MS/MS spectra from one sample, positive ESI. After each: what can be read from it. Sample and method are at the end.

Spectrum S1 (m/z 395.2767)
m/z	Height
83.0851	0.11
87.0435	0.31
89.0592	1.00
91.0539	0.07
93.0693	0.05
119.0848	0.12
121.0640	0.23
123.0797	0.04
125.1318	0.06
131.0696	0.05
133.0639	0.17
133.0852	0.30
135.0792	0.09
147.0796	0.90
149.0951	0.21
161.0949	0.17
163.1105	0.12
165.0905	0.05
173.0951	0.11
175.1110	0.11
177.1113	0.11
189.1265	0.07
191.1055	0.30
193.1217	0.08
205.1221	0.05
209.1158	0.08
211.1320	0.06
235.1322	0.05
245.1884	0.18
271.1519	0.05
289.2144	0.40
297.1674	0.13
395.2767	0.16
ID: The ion is C23H39O5+. It comes off at 535 s.
Annotated peaks: 83.0851: C6H11+; 87.0435: C4H7O2+; 91.0539: C7H7+; 93.0693: C7H9+; 119.0848: C9H11+; 121.0640: C8H9O+; 123.0797: C8H11O+; 125.1318: C9H17+; 131.0696: C6H11O3+; 133.0639: C9H9O+; 135.0792: C9H11O+; 147.0796: C10H11O+; 149.0951: C10H13O+; 161.0949: C11H13O+; 163.1105: C11H15O+; 165.0905: C10H13O2+; 173.0951: C12H13O+; 175.1110: C12H15O+; 189.1265: C13H17O+; 191.1055: C12H15O2+; 193.1217: C12H17O2+; 209.1158: C12H17O3+; 211.1320: C12H19O3+; 235.1322: C14H19O3+; 245.1884: C17H25O+; 271.1519: C14H23O5+; 289.2144: C19H29O2+; 297.1674: C16H25O5+ (C7H14 lost); 395.2767: C23H39O5+ (precursor)

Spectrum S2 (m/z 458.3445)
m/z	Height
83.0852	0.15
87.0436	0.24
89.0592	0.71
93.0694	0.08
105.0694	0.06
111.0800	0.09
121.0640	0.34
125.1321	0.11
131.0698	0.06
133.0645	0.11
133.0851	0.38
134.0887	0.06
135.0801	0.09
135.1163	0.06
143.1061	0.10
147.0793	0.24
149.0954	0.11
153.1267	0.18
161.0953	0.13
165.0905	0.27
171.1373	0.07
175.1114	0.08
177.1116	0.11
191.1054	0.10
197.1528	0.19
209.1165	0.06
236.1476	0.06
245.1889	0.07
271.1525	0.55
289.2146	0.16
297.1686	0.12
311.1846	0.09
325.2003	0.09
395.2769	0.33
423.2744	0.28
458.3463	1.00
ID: Ion C25H48NO6+, likely [M+NH4]+ of C25H44O6; structure open. It comes off at 540 s.
Annotated peaks: 83.0852: C6H11+; 87.0436: C4H7O2+; 93.0694: C7H9+; 105.0694: C8H9+; 111.0800: C7H11O+; 121.0640: C8H9O+; 125.1321: C9H17+; 131.0698: C6H11O3+; 133.0645: C9H9O+; 135.0801: C9H11O+; 135.1163: C10H15+; 143.1061: C8H15O2+; 147.0793: C10H11O+; 149.0954: C10H13O+; 153.1267: C10H17O+; 161.0953: C11H13O+; 165.0905: C10H13O2+; 171.1373: C10H19O2+; 175.1114: C12H15O+; 191.1054: C12H15O2+; 197.1528: C12H21O2+; 209.1165: C12H17O3+; 236.1476: C10H22NO5+; 245.1889: C17H25O+; 271.1525: C14H23O5+; 395.2769: C23H39O5+ (C2H9NO lost); 458.3463: C25H48NO6+ (precursor)

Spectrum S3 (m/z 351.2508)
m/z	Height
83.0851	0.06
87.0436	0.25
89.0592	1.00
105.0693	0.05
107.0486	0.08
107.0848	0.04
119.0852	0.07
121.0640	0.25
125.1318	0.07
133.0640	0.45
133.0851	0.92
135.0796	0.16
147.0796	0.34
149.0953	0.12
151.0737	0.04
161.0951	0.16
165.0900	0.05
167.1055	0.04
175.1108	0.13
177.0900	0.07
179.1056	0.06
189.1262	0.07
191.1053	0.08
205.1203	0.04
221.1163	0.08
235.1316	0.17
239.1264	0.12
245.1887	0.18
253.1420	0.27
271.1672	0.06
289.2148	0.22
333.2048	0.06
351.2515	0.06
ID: The ion is C21H35O4+. It comes off at 538 s.
Annotated peaks: 83.0851: C6H11+; 87.0436: C4H7O2+; 105.0693: C8H9+; 107.0486: C7H7O+; 107.0848: C8H11+; 119.0852: C9H11+; 121.0640: C8H9O+; 125.1318: C9H17+; 133.0640: C9H9O+; 135.0796: C9H11O+; 147.0796: C10H11O+; 149.0953: C10H13O+; 151.0737: C9H11O2+; 161.0951: C11H13O+; 165.0900: C10H13O2+; 167.1055: C10H15O2+; 175.1108: C12H15O+; 177.0900: C11H13O2+; 179.1056: C11H15O2+; 189.1262: C13H17O+; 191.1053: C12H15O2+; 205.1203: C13H17O2+; 221.1163: C13H17O3+; 235.1316: C14H19O3+; 239.1264: C13H19O4+; 245.1887: C17H25O+; 253.1420: C14H21O4+ (C7H14 lost); 271.1672: C18H23O2+ (C3H12O2 lost); 289.2148: C19H29O2+ (C2H6O2 lost); 351.2515: C21H35O4+ (precursor)

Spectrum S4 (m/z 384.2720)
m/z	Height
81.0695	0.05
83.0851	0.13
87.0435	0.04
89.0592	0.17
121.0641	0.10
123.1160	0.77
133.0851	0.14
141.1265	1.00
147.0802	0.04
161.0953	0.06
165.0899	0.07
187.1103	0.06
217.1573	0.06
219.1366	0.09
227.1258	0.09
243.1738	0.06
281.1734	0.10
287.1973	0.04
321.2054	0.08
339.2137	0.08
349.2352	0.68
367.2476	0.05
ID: Ion C21H38NO5+, likely [M+NH4]+ of C21H34O5; structure open. It comes off at 540 s.
Annotated peaks: 81.0695: C6H9+; 83.0851: C6H11+; 87.0435: C4H7O2+; 121.0641: C8H9O+; 123.1160: C9H15+; 141.1265: C9H17O+; 147.0802: C10H11O+; 161.0953: C11H13O+; 165.0899: C10H13O2+; 187.1103: C13H15O+; 227.1258: C12H19O4+; 281.1734: C16H25O4+; 339.2137: C19H31O5+ (C2H7N lost); 349.2352: C21H33O4+ (H2O + NH3 lost)

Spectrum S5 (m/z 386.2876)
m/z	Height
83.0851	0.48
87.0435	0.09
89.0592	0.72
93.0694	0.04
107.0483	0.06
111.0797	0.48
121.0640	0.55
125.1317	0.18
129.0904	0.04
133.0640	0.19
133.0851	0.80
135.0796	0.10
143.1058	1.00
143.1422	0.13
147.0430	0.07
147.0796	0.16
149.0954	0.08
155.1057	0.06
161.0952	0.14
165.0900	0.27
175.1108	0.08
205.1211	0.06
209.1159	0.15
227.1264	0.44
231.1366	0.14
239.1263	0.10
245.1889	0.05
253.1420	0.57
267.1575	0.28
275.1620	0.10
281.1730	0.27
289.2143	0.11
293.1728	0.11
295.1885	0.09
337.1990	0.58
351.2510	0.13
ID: Ion C21H40NO5+, likely [M+NH4]+ of C21H36O5; structure open. It comes off at 536 s.
Annotated peaks: 83.0851: C6H11+; 87.0435: C4H7O2+; 93.0694: C7H9+; 107.0483: C7H7O+; 111.0797: C7H11O+; 121.0640: C8H9O+; 125.1317: C9H17+; 129.0904: C7H13O2+; 133.0640: C9H9O+; 135.0796: C9H11O+; 143.1058: C8H15O2+; 143.1422: C9H19O+; 147.0430: C9H7O2+; 147.0796: C10H11O+; 149.0954: C10H13O+; 155.1057: C9H15O2+; 161.0952: C11H13O+; 165.0900: C10H13O2+; 175.1108: C12H15O+; 205.1211: C13H17O2+; 209.1159: C12H17O3+; 227.1264: C12H19O4+; 289.2143: C19H29O2+ (C2H11NO3 lost); 351.2510: C21H35O4+ (H2O + NH3 lost)

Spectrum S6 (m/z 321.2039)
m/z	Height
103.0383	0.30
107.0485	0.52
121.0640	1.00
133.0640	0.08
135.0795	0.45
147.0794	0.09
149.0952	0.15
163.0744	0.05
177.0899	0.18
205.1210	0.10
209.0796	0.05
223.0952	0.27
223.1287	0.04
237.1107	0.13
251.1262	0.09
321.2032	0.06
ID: The ion is C19H29O4+. It comes off at 534 s.
Annotated peaks: 103.0383: C4H7O3+; 107.0485: C7H7O+; 121.0640: C8H9O+; 133.0640: C9H9O+; 135.0795: C9H11O+; 147.0794: C10H11O+; 149.0952: C10H13O+; 163.0744: C10H11O2+; 177.0899: C11H13O2+; 205.1210: C13H17O2+; 209.0796: C11H13O4+; 223.0952: C12H15O4+ (C7H14 lost); 237.1107: C13H17O4+ (C6H12 lost); 251.1262: C14H19O4+ (C5H10 lost); 321.2032: C19H29O4+ (precursor)

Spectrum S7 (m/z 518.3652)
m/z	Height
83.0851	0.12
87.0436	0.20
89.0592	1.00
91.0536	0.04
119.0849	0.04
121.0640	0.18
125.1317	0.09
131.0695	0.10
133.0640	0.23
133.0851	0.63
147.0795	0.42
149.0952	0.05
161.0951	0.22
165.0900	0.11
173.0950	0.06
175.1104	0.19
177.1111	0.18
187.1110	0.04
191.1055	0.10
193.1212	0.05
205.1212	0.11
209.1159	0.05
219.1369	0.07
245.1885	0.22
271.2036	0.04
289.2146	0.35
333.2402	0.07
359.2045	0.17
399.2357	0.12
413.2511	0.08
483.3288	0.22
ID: Ion C27H52NO8+, likely [M+NH4]+ of C27H48O8; structure open. It comes off at 533 s.
Annotated peaks: 83.0851: C6H11+; 87.0436: C4H7O2+; 91.0536: C7H7+; 119.0849: C9H11+; 121.0640: C8H9O+; 125.1317: C9H17+; 131.0695: C6H11O3+; 133.0640: C9H9O+; 147.0795: C10H11O+; 149.0952: C10H13O+; 161.0951: C11H13O+; 165.0900: C10H13O2+; 173.0950: C12H13O+; 175.1104: C12H15O+; 187.1110: C13H15O+; 191.1055: C12H15O2+; 193.1212: C12H17O2+; 205.1212: C13H17O2+; 209.1159: C12H17O3+; 219.1369: C14H19O2+; 245.1885: C17H25O+; 271.2036: C19H27O+; 359.2045: C18H31O7+; 483.3288: C27H47O7+ (H2O + NH3 lost)

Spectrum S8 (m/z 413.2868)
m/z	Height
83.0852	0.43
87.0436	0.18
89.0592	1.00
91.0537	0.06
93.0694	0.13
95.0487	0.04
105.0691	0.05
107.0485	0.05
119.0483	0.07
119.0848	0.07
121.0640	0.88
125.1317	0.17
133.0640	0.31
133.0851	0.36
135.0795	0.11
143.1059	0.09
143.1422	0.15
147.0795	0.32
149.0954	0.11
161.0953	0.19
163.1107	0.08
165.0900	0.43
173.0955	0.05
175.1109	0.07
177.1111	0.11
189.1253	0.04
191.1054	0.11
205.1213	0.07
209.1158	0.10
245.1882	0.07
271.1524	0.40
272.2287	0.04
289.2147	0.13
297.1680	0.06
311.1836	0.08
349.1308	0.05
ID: Ion C23H41O6+, likely [M+H]+ of C23H40O6; structure open. It comes off at 532 s.
Annotated peaks: 83.0852: C6H11+; 87.0436: C4H7O2+; 91.0537: C7H7+; 93.0694: C7H9+; 95.0487: C6H7O+; 105.0691: C8H9+; 107.0485: C7H7O+; 119.0483: C8H7O+; 119.0848: C9H11+; 121.0640: C8H9O+; 125.1317: C9H17+; 133.0640: C9H9O+; 135.0795: C9H11O+; 143.1059: C8H15O2+; 143.1422: C9H19O+; 147.0795: C10H11O+; 149.0954: C10H13O+; 161.0953: C11H13O+; 163.1107: C11H15O+; 165.0900: C10H13O2+; 173.0955: C12H13O+; 175.1109: C12H15O+; 189.1253: C13H17O+; 191.1054: C12H15O2+; 205.1213: C13H17O2+; 209.1158: C12H17O3+; 271.1524: C14H23O5+; 297.1680: C16H25O5+; 311.1836: C17H27O5+

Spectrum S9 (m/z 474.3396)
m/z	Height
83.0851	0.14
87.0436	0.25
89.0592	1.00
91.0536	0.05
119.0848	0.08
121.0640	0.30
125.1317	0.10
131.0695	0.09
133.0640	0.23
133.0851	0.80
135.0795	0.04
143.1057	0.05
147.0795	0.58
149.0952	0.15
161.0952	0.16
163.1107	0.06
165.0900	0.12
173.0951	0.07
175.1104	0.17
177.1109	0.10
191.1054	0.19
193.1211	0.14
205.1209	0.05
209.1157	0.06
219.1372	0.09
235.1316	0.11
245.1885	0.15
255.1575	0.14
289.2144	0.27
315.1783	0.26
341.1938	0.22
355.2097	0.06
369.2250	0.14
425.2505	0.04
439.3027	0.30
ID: Ion C25H48NO7+, likely [M+NH4]+ of C25H44O7; structure open. Likely class: Benzene and substituted derivatives. It comes off at 539 s.
Annotated peaks: 83.0851: C6H11+; 87.0436: C4H7O2+; 91.0536: C7H7+; 119.0848: C9H11+; 121.0640: C8H9O+; 125.1317: C9H17+; 131.0695: C6H11O3+; 133.0640: C9H9O+; 135.0795: C9H11O+; 143.1057: C8H15O2+; 147.0795: C10H11O+; 149.0952: C10H13O+; 161.0952: C11H13O+; 163.1107: C11H15O+; 165.0900: C10H13O2+; 173.0951: C12H13O+; 175.1104: C12H15O+; 191.1054: C12H15O2+; 193.1211: C12H17O2+; 205.1209: C13H17O2+; 209.1157: C12H17O3+; 219.1372: C14H19O2+; 235.1316: C14H19O3+; 245.1885: C17H25O+; 255.1575: C14H23O4+; 315.1783: C16H27O6+; 439.3027: C25H43O6+ (H2O + NH3 lost)

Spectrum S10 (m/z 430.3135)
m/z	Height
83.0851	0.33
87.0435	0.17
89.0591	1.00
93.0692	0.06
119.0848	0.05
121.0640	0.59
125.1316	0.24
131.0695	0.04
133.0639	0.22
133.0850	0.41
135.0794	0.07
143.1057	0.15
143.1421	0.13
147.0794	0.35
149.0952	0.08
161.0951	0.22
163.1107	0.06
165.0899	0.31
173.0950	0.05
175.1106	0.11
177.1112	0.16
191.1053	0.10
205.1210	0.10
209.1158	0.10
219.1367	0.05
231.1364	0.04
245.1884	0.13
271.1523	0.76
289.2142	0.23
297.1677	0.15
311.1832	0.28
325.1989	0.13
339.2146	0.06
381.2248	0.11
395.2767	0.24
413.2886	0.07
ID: Ion C23H44NO6+, likely [M+NH4]+ of C23H40O6; structure open. It comes off at 530 s.
Annotated peaks: 83.0851: C6H11+; 87.0435: C4H7O2+; 93.0692: C7H9+; 119.0848: C9H11+; 121.0640: C8H9O+; 125.1316: C9H17+; 131.0695: C6H11O3+; 133.0639: C9H9O+; 135.0794: C9H11O+; 143.1057: C8H15O2+; 143.1421: C9H19O+; 147.0794: C10H11O+; 149.0952: C10H13O+; 161.0951: C11H13O+; 163.1107: C11H15O+; 165.0899: C10H13O2+; 173.0950: C12H13O+; 175.1106: C12H15O+; 191.1053: C12H15O2+; 205.1210: C13H17O2+; 209.1158: C12H17O3+; 219.1367: C14H19O2+; 231.1364: C15H19O2+; 271.1523: C14H23O5+; 395.2767: C23H39O5+ (H2O + NH3 lost)

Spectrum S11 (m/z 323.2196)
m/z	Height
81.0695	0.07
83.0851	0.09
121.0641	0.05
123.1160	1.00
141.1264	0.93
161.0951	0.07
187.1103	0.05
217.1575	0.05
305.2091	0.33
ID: The ion is C19H31O4+. Likely class: Phenol ethers. It comes off at 535 s.
Annotated peaks: 81.0695: C6H9+; 83.0851: C6H11+; 121.0641: C8H9O+; 123.1160: C9H15+; 141.1264: C9H17O+; 161.0951: C11H13O+; 217.1575: C15H21O+; 305.2091: C19H29O3+ (H2O lost)

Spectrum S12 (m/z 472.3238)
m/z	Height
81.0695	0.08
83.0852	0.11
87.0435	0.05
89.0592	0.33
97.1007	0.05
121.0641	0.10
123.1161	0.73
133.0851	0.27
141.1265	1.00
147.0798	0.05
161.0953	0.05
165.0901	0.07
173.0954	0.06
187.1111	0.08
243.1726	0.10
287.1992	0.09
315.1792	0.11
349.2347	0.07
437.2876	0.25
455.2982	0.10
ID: Ion C25H46NO7+, likely [M+NH4]+ of C25H42O7; structure open. It comes off at 539 s.
Annotated peaks: 81.0695: C6H9+; 83.0852: C6H11+; 87.0435: C4H7O2+; 97.1007: C7H13+; 121.0641: C8H9O+; 123.1161: C9H15+; 141.1265: C9H17O+; 147.0798: C10H11O+; 161.0953: C11H13O+; 165.0901: C10H13O2+; 173.0954: C12H13O+; 187.1111: C13H15O+; 243.1726: C17H23O+; 437.2876: C25H41O6+ (H2O + NH3 lost); 455.2982: C25H43O7+ (NH3 lost)

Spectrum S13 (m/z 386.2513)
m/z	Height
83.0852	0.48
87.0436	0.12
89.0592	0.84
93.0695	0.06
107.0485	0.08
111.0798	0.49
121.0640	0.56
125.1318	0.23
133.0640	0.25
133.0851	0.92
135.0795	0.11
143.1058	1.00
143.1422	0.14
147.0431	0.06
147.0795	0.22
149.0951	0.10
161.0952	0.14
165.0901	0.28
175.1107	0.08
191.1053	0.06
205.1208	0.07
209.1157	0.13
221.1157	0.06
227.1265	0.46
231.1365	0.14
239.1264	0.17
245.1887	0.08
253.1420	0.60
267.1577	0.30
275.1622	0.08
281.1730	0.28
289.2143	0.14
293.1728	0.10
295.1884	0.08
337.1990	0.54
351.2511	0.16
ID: Ion C20H36NO6+, likely [M+NH4]+ of C20H32O6; structure open. It comes off at 537 s.
Annotated peaks: 83.0852: C6H11+; 87.0436: C4H7O2+; 89.0592: C4H9O2+; 93.0695: C7H9+; 107.0485: C7H7O+; 111.0798: C7H11O+; 121.0640: C8H9O+; 125.1318: C9H17+; 133.0640: C9H9O+; 133.0851: C6H13O3+; 135.0795: C9H11O+; 143.1058: C8H15O2+; 143.1422: C9H19O+; 147.0431: C9H7O2+; 147.0795: C10H11O+; 149.0951: C10H13O+; 161.0952: C11H13O+; 165.0901: C10H13O2+; 175.1107: C12H15O+; 191.1053: C12H15O2+; 205.1208: C13H17O2+; 209.1157: C12H17O3+; 227.1265: C12H19O4+; 239.1264: C13H19O4+; 245.1887: C17H25O+; 253.1420: C14H21O4+; 267.1577: C15H23O4+; 275.1622: C17H23O3+; 281.1730: C16H25O4+; 289.2143: C19H29O2+ (CH7NO4 lost); 293.1728: C17H25O4+ (C3H11NO2 lost); 295.1884: C17H27O4+ (C3H9NO2 lost); 337.1990: C19H29O5+ (CH7NO lost)

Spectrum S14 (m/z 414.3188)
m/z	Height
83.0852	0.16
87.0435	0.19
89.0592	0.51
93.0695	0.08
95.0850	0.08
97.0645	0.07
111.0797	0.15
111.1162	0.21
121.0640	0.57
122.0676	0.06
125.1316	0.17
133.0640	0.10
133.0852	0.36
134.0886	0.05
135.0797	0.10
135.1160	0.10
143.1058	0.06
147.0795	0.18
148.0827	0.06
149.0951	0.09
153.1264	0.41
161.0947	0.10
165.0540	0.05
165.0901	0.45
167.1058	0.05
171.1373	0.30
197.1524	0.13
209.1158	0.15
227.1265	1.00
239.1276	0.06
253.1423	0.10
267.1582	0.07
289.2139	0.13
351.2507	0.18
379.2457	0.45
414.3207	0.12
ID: Ion C23H44NO5+, likely [M+NH4]+ of C23H40O5; structure open. It comes off at 538 s.
Annotated peaks: 83.0852: C6H11+; 87.0435: C4H7O2+; 93.0695: C7H9+; 95.0850: C7H11+; 97.0645: C6H9O+; 111.0797: C7H11O+; 111.1162: C8H15+; 121.0640: C8H9O+; 125.1316: C9H17+; 133.0640: C9H9O+; 135.0797: C9H11O+; 135.1160: C10H15+; 143.1058: C8H15O2+; 147.0795: C10H11O+; 149.0951: C10H13O+; 153.1264: C10H17O+; 161.0947: C11H13O+; 165.0540: C9H9O3+; 165.0901: C10H13O2+; 167.1058: C10H15O2+; 171.1373: C10H19O2+; 197.1524: C12H21O2+; 209.1158: C12H17O3+; 227.1265: C12H19O4+; 351.2507: C21H35O4+ (C2H9NO lost); 414.3207: C23H44NO5+ (precursor)

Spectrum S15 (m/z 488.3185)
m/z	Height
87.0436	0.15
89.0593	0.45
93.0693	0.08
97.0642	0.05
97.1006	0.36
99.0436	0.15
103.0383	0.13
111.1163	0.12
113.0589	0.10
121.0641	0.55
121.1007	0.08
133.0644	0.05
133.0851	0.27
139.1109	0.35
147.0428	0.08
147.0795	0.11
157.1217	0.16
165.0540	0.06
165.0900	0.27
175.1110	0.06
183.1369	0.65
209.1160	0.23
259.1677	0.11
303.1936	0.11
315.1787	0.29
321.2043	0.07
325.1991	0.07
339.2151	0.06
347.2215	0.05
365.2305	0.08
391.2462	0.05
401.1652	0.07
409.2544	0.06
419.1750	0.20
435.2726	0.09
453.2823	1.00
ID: Ion C25H46NO8+, likely [M+NH4]+ of C25H42O8; structure open. It comes off at 529 s.
Annotated peaks: 87.0436: C4H7O2+; 89.0593: C4H9O2+; 93.0693: C7H9+; 97.0642: C6H9O+; 97.1006: C7H13+; 99.0436: C5H7O2+; 103.0383: C4H7O3+; 111.1163: C8H15+; 113.0589: C6H9O2+; 121.0641: C8H9O+; 121.1007: C9H13+; 133.0644: C9H9O+; 133.0851: C6H13O3+; 139.1109: C9H15O+; 147.0428: C9H7O2+; 147.0795: C10H11O+; 157.1217: C9H17O2+; 165.0540: C9H9O3+; 165.0900: C10H13O2+; 175.1110: C12H15O+; 183.1369: C11H19O2+; 209.1160: C12H17O3+; 259.1677: C17H23O2+; 315.1787: C16H27O6+; 325.1991: C18H29O5+; 339.2151: C19H31O5+; 391.2462: C23H35O5+ (C2H11NO3 lost); 453.2823: C25H41O7+ (H2O + NH3 lost)

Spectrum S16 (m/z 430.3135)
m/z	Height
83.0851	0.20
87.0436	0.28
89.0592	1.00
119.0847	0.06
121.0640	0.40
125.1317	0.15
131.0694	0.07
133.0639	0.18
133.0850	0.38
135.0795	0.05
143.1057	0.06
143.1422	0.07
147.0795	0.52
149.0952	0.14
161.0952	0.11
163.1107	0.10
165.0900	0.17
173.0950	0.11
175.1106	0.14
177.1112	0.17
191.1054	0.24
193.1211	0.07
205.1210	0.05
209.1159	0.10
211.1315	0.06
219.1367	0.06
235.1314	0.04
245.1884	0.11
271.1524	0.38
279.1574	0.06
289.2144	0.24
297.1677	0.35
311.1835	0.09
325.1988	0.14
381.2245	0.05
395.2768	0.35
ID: Ion C23H44NO6+, likely [M+NH4]+ of C23H40O6; structure open. It comes off at 536 s.
Annotated peaks: 83.0851: C6H11+; 87.0436: C4H7O2+; 119.0847: C9H11+; 121.0640: C8H9O+; 125.1317: C9H17+; 131.0694: C6H11O3+; 133.0639: C9H9O+; 135.0795: C9H11O+; 143.1057: C8H15O2+; 143.1422: C9H19O+; 147.0795: C10H11O+; 149.0952: C10H13O+; 161.0952: C11H13O+; 163.1107: C11H15O+; 165.0900: C10H13O2+; 173.0950: C12H13O+; 175.1106: C12H15O+; 191.1054: C12H15O2+; 193.1211: C12H17O2+; 205.1210: C13H17O2+; 209.1159: C12H17O3+; 211.1315: C12H19O3+; 219.1367: C14H19O2+; 235.1314: C14H19O3+; 271.1524: C14H23O5+; 395.2768: C23H39O5+ (H2O + NH3 lost)

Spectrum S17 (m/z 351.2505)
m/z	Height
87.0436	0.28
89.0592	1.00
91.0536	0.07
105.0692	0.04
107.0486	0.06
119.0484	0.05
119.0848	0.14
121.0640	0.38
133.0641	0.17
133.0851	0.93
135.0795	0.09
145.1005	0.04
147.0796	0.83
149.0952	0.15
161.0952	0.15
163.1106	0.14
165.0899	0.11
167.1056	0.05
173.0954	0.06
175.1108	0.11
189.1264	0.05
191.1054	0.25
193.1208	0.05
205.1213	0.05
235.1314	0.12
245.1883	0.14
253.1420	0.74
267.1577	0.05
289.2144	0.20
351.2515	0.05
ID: The ion is C21H35O4+. It comes off at 532 s.
Annotated peaks: 87.0436: C4H7O2+; 91.0536: C7H7+; 105.0692: C8H9+; 107.0486: C7H7O+; 119.0484: C8H7O+; 119.0848: C9H11+; 121.0640: C8H9O+; 133.0641: C9H9O+; 135.0795: C9H11O+; 145.1005: C11H13+; 147.0796: C10H11O+; 149.0952: C10H13O+; 161.0952: C11H13O+; 163.1106: C11H15O+; 165.0899: C10H13O2+; 167.1056: C10H15O2+; 173.0954: C12H13O+; 175.1108: C12H15O+; 189.1264: C13H17O+; 191.1054: C12H15O2+; 193.1208: C12H17O2+; 205.1213: C13H17O2+; 235.1314: C14H19O3+; 245.1883: C17H25O+; 253.1420: C14H21O4+ (C7H14 lost); 267.1577: C15H23O4+ (C6H12 lost); 289.2144: C19H29O2+ (C2H6O2 lost); 351.2515: C21H35O4+ (precursor)

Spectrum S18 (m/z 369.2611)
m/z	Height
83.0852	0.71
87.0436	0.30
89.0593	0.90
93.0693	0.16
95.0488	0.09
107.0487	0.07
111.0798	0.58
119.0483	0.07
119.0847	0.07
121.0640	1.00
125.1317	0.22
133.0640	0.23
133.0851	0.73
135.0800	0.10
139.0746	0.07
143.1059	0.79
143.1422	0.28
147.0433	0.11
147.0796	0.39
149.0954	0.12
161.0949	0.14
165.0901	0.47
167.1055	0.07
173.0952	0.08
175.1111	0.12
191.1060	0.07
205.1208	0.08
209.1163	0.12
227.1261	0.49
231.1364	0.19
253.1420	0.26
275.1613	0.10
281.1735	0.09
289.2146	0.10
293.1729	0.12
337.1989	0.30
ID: Ion C21H37O5+, likely [M+H]+ of C21H36O5; structure open. It comes off at 536 s.
Annotated peaks: 83.0852: C6H11+; 87.0436: C4H7O2+; 93.0693: C7H9+; 95.0488: C6H7O+; 107.0487: C7H7O+; 111.0798: C7H11O+; 119.0483: C8H7O+; 119.0847: C9H11+; 121.0640: C8H9O+; 125.1317: C9H17+; 133.0640: C9H9O+; 135.0800: C9H11O+; 139.0746: C8H11O2+; 143.1059: C8H15O2+; 143.1422: C9H19O+; 147.0433: C9H7O2+; 147.0796: C10H11O+; 149.0954: C10H13O+; 161.0949: C11H13O+; 165.0901: C10H13O2+; 167.1055: C10H15O2+; 173.0952: C12H13O+; 175.1111: C12H15O+; 191.1060: C12H15O2+; 209.1163: C12H17O3+; 227.1261: C12H19O4+; 253.1420: C14H21O4+; 281.1735: C16H25O4+ (C5H12O lost); 289.2146: C19H29O2+ (C2H8O3 lost)

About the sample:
Source given for the study: environmental samples
MS platform: Q Exactive
Setting: BEAST 2018 mesocosm experiment
Material: seawater dissolved organic matter
Extract: PPL solid-phase extraction
Bloom: 3
Data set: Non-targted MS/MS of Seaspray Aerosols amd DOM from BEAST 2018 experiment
